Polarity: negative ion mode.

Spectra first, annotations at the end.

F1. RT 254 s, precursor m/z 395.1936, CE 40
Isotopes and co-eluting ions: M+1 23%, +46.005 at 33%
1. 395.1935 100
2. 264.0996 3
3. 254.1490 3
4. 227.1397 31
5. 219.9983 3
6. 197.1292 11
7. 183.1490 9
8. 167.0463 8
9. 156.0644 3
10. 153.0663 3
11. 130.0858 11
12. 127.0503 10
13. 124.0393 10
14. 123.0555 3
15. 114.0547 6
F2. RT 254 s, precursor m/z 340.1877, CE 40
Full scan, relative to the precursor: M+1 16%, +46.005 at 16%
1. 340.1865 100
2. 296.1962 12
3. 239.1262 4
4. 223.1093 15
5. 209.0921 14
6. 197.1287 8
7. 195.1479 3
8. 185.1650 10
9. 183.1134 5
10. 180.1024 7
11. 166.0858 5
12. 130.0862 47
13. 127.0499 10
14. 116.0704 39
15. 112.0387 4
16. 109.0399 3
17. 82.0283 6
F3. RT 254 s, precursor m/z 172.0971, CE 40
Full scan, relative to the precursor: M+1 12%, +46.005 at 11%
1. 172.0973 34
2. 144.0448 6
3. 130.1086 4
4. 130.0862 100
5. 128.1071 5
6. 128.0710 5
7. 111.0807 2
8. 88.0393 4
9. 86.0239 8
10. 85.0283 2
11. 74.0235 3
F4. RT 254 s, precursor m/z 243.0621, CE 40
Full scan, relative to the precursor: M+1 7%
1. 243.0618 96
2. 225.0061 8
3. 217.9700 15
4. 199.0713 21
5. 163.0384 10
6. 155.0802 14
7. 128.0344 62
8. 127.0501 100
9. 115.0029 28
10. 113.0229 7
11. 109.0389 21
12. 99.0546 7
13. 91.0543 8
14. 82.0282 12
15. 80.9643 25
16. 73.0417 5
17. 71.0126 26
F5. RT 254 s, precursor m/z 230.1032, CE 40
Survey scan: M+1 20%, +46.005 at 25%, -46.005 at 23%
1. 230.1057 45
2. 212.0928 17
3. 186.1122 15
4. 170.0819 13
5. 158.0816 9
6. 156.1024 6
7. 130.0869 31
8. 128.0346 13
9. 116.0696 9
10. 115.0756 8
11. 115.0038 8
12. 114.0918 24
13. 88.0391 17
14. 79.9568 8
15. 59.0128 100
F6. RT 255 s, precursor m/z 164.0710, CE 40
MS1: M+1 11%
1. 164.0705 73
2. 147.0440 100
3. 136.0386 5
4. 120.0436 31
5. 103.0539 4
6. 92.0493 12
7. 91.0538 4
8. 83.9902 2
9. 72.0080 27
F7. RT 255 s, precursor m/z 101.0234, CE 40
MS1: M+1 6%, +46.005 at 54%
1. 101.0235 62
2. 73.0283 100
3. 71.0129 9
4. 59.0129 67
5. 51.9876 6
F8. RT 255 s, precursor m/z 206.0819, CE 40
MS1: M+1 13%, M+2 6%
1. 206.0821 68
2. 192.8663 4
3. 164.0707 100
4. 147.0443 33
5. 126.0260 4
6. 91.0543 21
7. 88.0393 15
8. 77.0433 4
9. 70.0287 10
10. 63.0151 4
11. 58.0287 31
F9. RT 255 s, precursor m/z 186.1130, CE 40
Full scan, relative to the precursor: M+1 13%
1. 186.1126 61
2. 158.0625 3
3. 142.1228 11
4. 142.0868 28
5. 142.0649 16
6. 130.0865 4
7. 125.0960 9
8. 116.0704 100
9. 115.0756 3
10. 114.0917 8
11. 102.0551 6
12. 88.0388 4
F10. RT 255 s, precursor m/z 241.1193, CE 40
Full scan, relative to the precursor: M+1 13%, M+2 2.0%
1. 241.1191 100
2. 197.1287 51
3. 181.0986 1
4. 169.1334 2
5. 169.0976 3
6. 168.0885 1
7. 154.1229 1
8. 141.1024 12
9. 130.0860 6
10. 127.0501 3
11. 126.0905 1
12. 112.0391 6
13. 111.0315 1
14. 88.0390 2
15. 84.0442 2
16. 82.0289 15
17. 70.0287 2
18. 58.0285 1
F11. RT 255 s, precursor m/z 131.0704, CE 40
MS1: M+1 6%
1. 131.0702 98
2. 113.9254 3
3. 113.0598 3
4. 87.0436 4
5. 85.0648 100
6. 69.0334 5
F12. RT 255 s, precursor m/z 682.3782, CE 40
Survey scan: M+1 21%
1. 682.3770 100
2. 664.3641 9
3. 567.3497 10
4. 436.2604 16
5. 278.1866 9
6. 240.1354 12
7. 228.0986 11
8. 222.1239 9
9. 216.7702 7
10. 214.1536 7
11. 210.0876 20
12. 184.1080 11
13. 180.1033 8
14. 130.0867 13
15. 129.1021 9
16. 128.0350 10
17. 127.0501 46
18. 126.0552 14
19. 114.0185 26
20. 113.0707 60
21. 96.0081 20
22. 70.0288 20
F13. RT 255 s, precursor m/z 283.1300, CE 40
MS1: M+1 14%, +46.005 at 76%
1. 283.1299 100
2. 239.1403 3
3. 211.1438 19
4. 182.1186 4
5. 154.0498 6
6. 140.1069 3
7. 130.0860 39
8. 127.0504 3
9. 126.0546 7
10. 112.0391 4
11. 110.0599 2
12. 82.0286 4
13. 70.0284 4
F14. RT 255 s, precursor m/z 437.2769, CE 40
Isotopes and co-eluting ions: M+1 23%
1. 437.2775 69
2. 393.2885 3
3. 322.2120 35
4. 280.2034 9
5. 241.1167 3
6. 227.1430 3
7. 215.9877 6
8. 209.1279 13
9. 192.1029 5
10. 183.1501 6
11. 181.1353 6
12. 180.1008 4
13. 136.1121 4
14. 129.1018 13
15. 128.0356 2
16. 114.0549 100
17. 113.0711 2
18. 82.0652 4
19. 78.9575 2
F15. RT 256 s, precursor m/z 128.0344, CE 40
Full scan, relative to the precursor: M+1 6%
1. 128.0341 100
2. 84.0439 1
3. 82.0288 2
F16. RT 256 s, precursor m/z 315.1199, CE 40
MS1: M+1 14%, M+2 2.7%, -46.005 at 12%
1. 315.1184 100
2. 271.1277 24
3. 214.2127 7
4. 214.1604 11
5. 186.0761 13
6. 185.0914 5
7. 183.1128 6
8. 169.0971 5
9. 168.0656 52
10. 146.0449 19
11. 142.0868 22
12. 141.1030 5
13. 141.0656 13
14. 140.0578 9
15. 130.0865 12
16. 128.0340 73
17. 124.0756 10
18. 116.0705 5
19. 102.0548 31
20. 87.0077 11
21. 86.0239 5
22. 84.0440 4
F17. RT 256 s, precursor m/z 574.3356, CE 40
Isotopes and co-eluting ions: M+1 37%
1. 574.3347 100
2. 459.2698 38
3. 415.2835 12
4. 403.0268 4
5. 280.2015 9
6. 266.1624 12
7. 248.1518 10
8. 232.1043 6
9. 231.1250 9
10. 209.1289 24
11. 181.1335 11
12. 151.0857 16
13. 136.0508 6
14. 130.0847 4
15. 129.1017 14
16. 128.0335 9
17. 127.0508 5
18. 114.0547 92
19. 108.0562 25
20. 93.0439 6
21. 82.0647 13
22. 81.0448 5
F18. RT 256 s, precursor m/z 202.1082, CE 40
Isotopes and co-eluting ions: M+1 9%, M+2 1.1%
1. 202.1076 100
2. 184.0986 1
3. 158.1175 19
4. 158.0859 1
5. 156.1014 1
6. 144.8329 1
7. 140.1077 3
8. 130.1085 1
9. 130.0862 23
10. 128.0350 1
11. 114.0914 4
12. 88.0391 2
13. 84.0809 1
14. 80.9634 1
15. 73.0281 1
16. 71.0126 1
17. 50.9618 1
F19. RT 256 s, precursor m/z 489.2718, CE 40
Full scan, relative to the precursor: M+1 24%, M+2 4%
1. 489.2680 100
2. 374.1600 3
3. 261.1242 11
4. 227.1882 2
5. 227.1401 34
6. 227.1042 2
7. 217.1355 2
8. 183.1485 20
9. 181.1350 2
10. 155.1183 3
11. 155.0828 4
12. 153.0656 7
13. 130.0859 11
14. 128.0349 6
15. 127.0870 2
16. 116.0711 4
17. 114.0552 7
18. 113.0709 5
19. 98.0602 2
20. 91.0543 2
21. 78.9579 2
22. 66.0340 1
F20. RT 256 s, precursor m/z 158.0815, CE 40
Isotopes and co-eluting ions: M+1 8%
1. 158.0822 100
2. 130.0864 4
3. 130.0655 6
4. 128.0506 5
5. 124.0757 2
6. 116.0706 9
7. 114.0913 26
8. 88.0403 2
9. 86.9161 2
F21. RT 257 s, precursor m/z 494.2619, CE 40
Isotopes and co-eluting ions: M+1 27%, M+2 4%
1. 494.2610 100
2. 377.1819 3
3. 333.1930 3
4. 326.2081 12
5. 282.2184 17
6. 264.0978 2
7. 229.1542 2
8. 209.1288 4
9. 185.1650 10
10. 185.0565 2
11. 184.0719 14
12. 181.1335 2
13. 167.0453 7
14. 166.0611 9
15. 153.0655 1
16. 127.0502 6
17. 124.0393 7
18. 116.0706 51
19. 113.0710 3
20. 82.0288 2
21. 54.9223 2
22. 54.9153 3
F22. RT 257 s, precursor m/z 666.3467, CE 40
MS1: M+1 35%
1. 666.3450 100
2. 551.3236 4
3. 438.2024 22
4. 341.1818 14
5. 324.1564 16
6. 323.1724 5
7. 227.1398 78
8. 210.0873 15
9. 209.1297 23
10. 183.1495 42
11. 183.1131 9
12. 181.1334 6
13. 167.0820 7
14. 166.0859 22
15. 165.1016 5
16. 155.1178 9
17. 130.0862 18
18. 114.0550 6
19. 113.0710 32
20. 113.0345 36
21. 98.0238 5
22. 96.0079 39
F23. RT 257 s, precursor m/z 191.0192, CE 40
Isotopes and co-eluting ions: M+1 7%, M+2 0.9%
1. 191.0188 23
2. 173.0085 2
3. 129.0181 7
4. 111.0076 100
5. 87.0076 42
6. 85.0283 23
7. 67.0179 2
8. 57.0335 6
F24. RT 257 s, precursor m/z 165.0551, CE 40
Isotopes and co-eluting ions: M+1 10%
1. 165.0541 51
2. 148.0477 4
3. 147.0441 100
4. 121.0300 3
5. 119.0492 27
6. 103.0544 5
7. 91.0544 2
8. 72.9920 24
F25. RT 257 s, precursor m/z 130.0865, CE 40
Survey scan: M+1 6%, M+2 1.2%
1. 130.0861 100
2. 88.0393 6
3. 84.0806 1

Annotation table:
F1 (395.1936): The ion is C18H27N4O6-. Class: Polypeptides. Confidence 1.00.
Peak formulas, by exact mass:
- 114.0547 C5H8NO2-
- 123.0555 C6H7N2O-
- 124.0393 C6H6NO2-
- 127.0503 C5H7N2O2-
- 130.0858 C6H12NO2-
- 153.0663 C7H9N2O2-
- 156.0644 C7H10NO3-
- 183.1490 C10H19N2O-
- 197.1292 C10H17N2O2- (C8H10N2O4 lost)
- 227.1397 C11H19N2O3- (C7H8N2O3 lost)
- 254.1490 C12H20N3O3- (C6H7NO3 lost)
- 264.0996 C17H14NO2- (CH13N3O4 lost)
- 395.1935 precursor
F2 (340.1877): C16H26N3O5-; most likely C16H27N3O5 as [M-H]-. No structure assigned. Confidence 0.97.
Peak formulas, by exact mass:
- 82.0283 C4H4NO-
- 109.0399 C5H5N2O-
- 112.0387 C5H6NO2-
- 116.0704 C5H10NO2-
- 127.0499 C5H7N2O2-
- 130.0862 C6H12NO2-
- 166.0858 C9H12NO2- (C7H14N2O3 lost)
- 180.1024 C10H14NO2- (C6H12N2O3 lost)
- 183.1134 C9H15N2O2- (C7H11NO3 lost)
- 185.1650 C10H21N2O- (C6H5NO4 lost)
- 195.1479 C11H19N2O- (C5H7NO4 lost)
- 197.1287 C10H17N2O2- (C6H9NO3 lost)
- 209.0921 C10H13N2O3- (C6H13NO2 lost)
- 239.1262 C13H19O4- (C3H7N3O lost)
- 296.1962 C15H26N3O3- (CO2 lost)
- 340.1865 precursor
F3 (172.0971): C8H14NO3-; most likely C8H15NO3 as [M-H]-. No structure assigned. Class: Carboxylic acids and derivatives. Confidence 0.99.
Structure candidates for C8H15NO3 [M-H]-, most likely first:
- N-acetyl-l-leucine, CC(=O)NC(CC(C)C)C(=O)O 18%
- N-Acetyl-allo-isoleucine, CCC(C)C(NC(C)=O)C(=O)O 7%
- N-acetyl-d-norleucine, CCCCC(NC(C)=O)C(=O)O 4%
- none of these 71%
Peak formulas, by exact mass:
- 86.0239 C3H4NO2- (C5H10O lost)
- 128.0710 C6H10NO2- (C2H4O lost)
- 128.1071 C7H14NO- (CO2 lost)
- 130.0862 C6H12NO2- (C2H2O lost)
- 172.0973 precursor
F4 (243.0621): The ion is C9H11N2O6-.
Peak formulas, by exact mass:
- 71.0126 C3H3O2- (C6H8N2O4 lost)
- 82.0282 C4H4NO- (C5H7NO5 lost)
- 91.0543 C7H7- (C2H4N2O6 lost)
- 99.0546 C4H7N2O- (C5H4O5 lost)
- 109.0389 C5H5N2O- (C4H6O5 lost)
- 113.0229 C5H5O3- (C4H6N2O3 lost)
- 115.0029 C4H3O4- (C5H8N2O2 lost)
- 127.0501 C5H7N2O2- (C4H4O4 lost)
- 128.0344 C5H6NO3- (C4H5NO3 lost)
- 155.0802 C7H11N2O2- (C2O4 lost)
- 199.0713 C8H11N2O4- (CO2 lost)
- 243.0618 precursor
F5 (230.1032): Best ion formula, uncertain: C10H16NO5-.
Peak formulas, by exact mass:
- 59.0128 C2H3O2- (C8H13NO3 lost)
- 88.0391 C3H6NO2- (C7H10O3 lost)
- 114.0918 C6H12NO- (C4H4O4 lost)
- 115.0038 C4H3O4- (C6H13NO lost)
- 115.0756 C6H11O2- (C4H5NO3 lost)
- 116.0696 C5H10NO2- (C5H6O3 lost)
- 128.0346 C5H6NO3- (C5H10O2 lost)
- 130.0869 C6H12NO2- (C4H4O3 lost)
- 156.1024 C8H14NO2- (C2H2O3 lost)
- 158.0816 C7H12NO3- (C3H4O2 lost)
- 170.0819 C8H12NO3- (C2H4O2 lost)
- 186.1122 C9H16NO3- (CO2 lost)
F6 (164.0710): The ion is C9H10NO2-. Class: Carboxylic acids and derivatives. Possibly formed in the source. Confidence 0.99.
Peak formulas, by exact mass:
- 72.0080 C2H2NO2- (C7H8 lost)
- 91.0538 C7H7- (C2H3NO2 lost)
- 92.0493 C6H6N- (C3H4O2 lost)
- 120.0436 C7H6NO- (C2H4O lost)
- 136.0386 C7H6NO2- (C2H4 lost)
- 147.0440 C9H7O2- (NH3 lost)
- 164.0705 precursor
F7 (101.0234): The ion is C4H5O3-.
Peak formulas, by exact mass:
- 59.0129 C2H3O2- (C2H2O lost)
- 71.0129 C3H3O2- (CH2O lost)
- 73.0283 C3H5O2- (CO lost)
- 101.0235 precursor
F8 (206.0819): N-acetylphenylalanine, C11H13NO3, [M-H]-, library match (level 2). SMILES CC(=O)NC(Cc1ccccc1)C(=O)O. Class: Organic acids and derivatives / Carboxylic acids and derivatives.
Peak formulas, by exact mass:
- 58.0287 C2H4NO- (C9H8O2 lost)
- 70.0287 C3H4NO- (C8H8O2 lost)
- 91.0543 C7H7- from *Cc1ccccc1
- 147.0443 C9H7O2- from *C(Cc1ccccc1)C(=O)O
- 164.0707 C9H10NO2- (C2H2O lost)
- 206.0821 precursor
F9 (186.1130): C9H16NO3-; most likely C9H17NO3 as [M-H]-. No structure assigned. Class: Carboxylic acids and derivatives. Confidence 0.89.
Peak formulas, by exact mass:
- 88.0388 C3H6NO2- (C6H10O lost)
- 102.0551 C4H8NO2- (C5H8O lost)
- 114.0917 C6H12NO- (C3H4O2 lost)
- 116.0704 C5H10NO2- (C4H6O lost)
- 125.0960 C8H13O- (CH3NO2 lost)
- 142.0868 C7H12NO2- (C2H4O lost)
- 142.1228 C8H16NO- (CO2 lost)
- 186.1126 precursor
F10 (241.1193): The ion is C11H17N2O4-. Class: Carboxylic acids and derivatives. Possibly formed in the source.
Peak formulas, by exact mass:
- 70.0287 C3H4NO- (C8H13NO3 lost)
- 82.0289 C4H4NO- (C7H13NO3 lost)
- 112.0391 C5H6NO2- (C6H11NO2 lost)
- 127.0501 C5H7N2O2- (C6H10O2 lost)
- 130.0860 C6H12NO2- (C5H5NO2 lost)
- 141.1024 C7H13N2O- (C4H4O3 lost)
- 169.0976 C8H13N2O2- (C3H4O2 lost)
- 197.1287 C10H17N2O2- (CO2 lost)
- 241.1191 precursor
F11 (131.0704): The ion is C6H11O3-. Class: Fatty Acyls.
Peak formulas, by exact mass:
- 69.0334 C4H5O- (C2H6O2 lost)
- 85.0648 C5H9O- (CH2O2 lost)
- 131.0702 precursor
F12 (682.3782): C31H52N7O10-; most likely C31H53N7O10 as [M-H]-. No structure assigned. Confidence 0.98.
Peak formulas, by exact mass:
- 70.0288 C3H4NO-
- 96.0081 C4H2NO2-
- 113.0707 C5H9N2O-
- 114.0185 C4H4NO3-
- 126.0552 C6H8NO2-
- 127.0501 C5H7N2O2-
- 128.0350 C5H6NO3-
- 129.1021 C6H13N2O-
- 130.0867 C6H12NO2-
- 184.1080 C8H14N3O2-
- 210.0876 C9H12N3O3-
- 214.1536 C10H20N3O2-
- 222.1239 C11H16N3O2-
- 664.3641 C31H50N7O9- (H2O lost)
- 682.3770 precursor
F13 (283.1300): Best ion formula, uncertain: C13H19N2O5-. Confidence 0.51.
Peak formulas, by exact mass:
- 70.0284 C3H4NO-
- 82.0286 C4H4NO-
- 110.0599 C6H8NO- (C7H11NO4 lost)
- 112.0391 C5H6NO2- (C8H13NO3 lost)
- 126.0546 C6H8NO2- (C7H11NO3 lost)
- 127.0504 C5H7N2O2- (C8H12O3 lost)
- 130.0860 C6H12NO2- (C7H7NO3 lost)
- 140.1069 C8H14NO- (C5H5NO4 lost)
- 154.0498 C7H8NO3- (C6H11NO2 lost)
- 182.1186 C10H16NO2- (C3H3NO3 lost)
- 211.1438 C11H19N2O2- (C2O3 lost)
- 283.1299 precursor
F14 (437.2769): No confident match or formula.
F15 (128.0344): The ion is C5H6NO3-. Class: Carboxylic acids and derivatives. Possibly formed in the source.
Peak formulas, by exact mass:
- 82.0288 C4H4NO- (CH2O2 lost)
- 84.0439 C4H6NO- (CO2 lost)
- 128.0341 precursor
F16 (315.1199): The ion is C13H19N2O7-. Confidence 1.00.
Peak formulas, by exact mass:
- 84.0440 C4H6NO-
- 86.0239 C3H4NO2-
- 87.0077 C3H3O3-
- 102.0548 C4H8NO2-
- 116.0705 C5H10NO2- (C8H9NO5 lost)
- 124.0756 C7H10NO- (C6H9NO6 lost)
- 128.0340 C5H6NO3- (C8H13NO4 lost)
- 130.0865 C6H12NO2- (C7H7NO5 lost)
- 141.0656 C6H9N2O2- (C7H10O5 lost)
- 141.1030 C7H13N2O- (C6H6O6 lost)
- 142.0868 C7H12NO2- (C6H7NO5 lost)
- 146.0449 C5H8NO4- (C8H11NO3 lost)
- 168.0656 C8H10NO3- (C5H9NO4 lost)
- 169.0971 C8H13N2O2- (C5H6O5 lost)
- 183.1128 C9H15N2O2- (C4H4O5 lost)
- 185.0914 C8H13N2O3- (C5H6O4 lost)
- 186.0761 C8H12NO4- (C5H7NO3 lost)
- 271.1277 C12H19N2O5- (CO2 lost)
- 315.1184 precursor
F17 (574.3356): The ion is C28H44N7O6-. Class: Polypeptides. Confidence 0.99.
Peak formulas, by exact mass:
- 81.0448 C4H5N2-
- 82.0647 C5H8N-
- 93.0439 C5H5N2-
- 108.0562 C5H6N3-
- 114.0547 C5H8NO2-
- 127.0508 C5H7N2O2-
- 128.0335 C5H6NO3-
- 129.1017 C6H13N2O-
- 136.0508 C6H6N3O-
- 151.0857 C8H11N2O-
- 181.1335 C10H17N2O-
- 209.1289 C11H17N2O2-
- 266.1624 C17H20N3-
- 280.2015 C15H26N3O2-
- 574.3347 precursor
F18 (202.1082): The ion is C9H16NO4-. Class: Carboxylic acids and derivatives.
Peak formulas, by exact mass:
- 71.0126 C3H3O2- (C6H13NO2 lost)
- 88.0391 C3H6NO2- (C6H10O2 lost)
- 114.0914 C6H12NO- (C3H4O3 lost)
- 130.0862 C6H12NO2- (C3H4O2 lost)
- 140.1077 C8H14NO- (CH2O3 lost)
- 156.1014 C8H14NO2- (CH2O2 lost)
- 158.1175 C8H16NO2- (CO2 lost)
- 202.1076 precursor
F19 (489.2718): The ion is C25H37N4O6-.
Peak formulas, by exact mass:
- 66.0340 C4H4N-
- 91.0543 C7H7-
- 98.0602 C5H8NO-
- 113.0709 C5H9N2O-
- 114.0552 C5H8NO2-
- 116.0711 C5H10NO2-
- 127.0870 C6H11N2O-
- 128.0349 C5H6NO3-
- 130.0859 C6H12NO2-
- 153.0656 C7H9N2O2-
- 155.1183 C8H15N2O-
- 183.1485 C10H19N2O-
- 489.2680 precursor
F20 (158.0815): The ion is C7H12NO3-.
Peak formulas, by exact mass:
- 88.0403 C3H6NO2- (C4H6O lost)
- 114.0913 C6H12NO- (CO2 lost)
- 116.0706 C5H10NO2- (C2H2O lost)
- 130.0864 C6H12NO2- (CO lost)
- 158.0822 precursor
F21 (494.2619): C23H36N5O7-; most likely C23H37N5O7 as [M-H]-. No structure assigned. Class: Polypeptides. Confidence 0.96.
Peak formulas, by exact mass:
- 113.0710 C5H9N2O-
- 116.0706 C5H10NO2-
- 124.0393 C6H6NO2-
- 127.0502 C5H7N2O2-
- 166.0611 C7H8N3O2-
- 167.0453 C7H7N2O3-
- 181.1335 C10H17N2O-
- 184.0719 C7H10N3O3-
- 185.1650 C10H21N2O-
- 209.1288 C11H17N2O2-
- 494.2610 precursor
F22 (666.3467): The ion is C30H48N7O10-. Confidence 0.99.
Peak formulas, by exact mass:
- 96.0079 C4H2NO2-
- 98.0238 C4H4NO2-
- 113.0345 C4H5N2O2-
- 113.0710 C5H9N2O-
- 114.0550 C5H8NO2-
- 130.0862 C6H12NO2-
- 155.1178 C8H15N2O-
- 165.1016 C9H13N2O-
- 166.0859 C9H12NO2-
- 167.0820 C8H11N2O2-
- 181.1334 C10H17N2O-
- 183.1131 C9H15N2O2-
- 183.1495 C10H19N2O-
- 210.0873 C9H12N3O3-
- 227.1398 C11H19N2O3-
- 438.2024 C17H32N3O10-
- 666.3450 precursor
F23 (191.0192): Neutral formula C6H8O7 ([M-H]-); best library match Citric acid, SMILES O=C(O)CC(O)(CC(=O)O)C(=O)O.
Peak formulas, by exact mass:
- 57.0335 C3H5O- (C3H2O6 lost)
- 85.0283 C4H5O2- (C2H2O5 lost)
- 87.0076 C3H3O3- (C3H4O4 lost)
- 111.0076 C5H3O3- (CH4O4 lost)
- 129.0181 C5H5O4- (CH2O3 lost)
- 173.0085 C6H5O6- (H2O lost)
- 191.0188 precursor
F24 (165.0551): C9H10O3, seen as [M-H]-. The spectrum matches 3-phenyllactic acid, O=C(O)C(O)Cc1ccccc1 (MSI level 2). The spectrum does not separate it from Tropic acid (O=C(O)C(CO)c1ccccc1).
Peak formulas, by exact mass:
- 72.9920 C2HO3- (C7H8 lost)
- 91.0544 C7H7- (C2H2O3 lost)
- 103.0544 C8H7- (CH2O3 lost)
- 119.0492 C8H7O- (CH2O2 lost)
- 147.0441 C9H7O2- (H2O lost)
- 165.0541 precursor
F25 (130.0865): The ion is C6H12NO2-. Confidence 1.00.
Peak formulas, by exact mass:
- 84.0806 C5H10N- (CH2O2 lost)
- 88.0393 C3H6NO2- (C3H6 lost)
- 130.0861 precursor
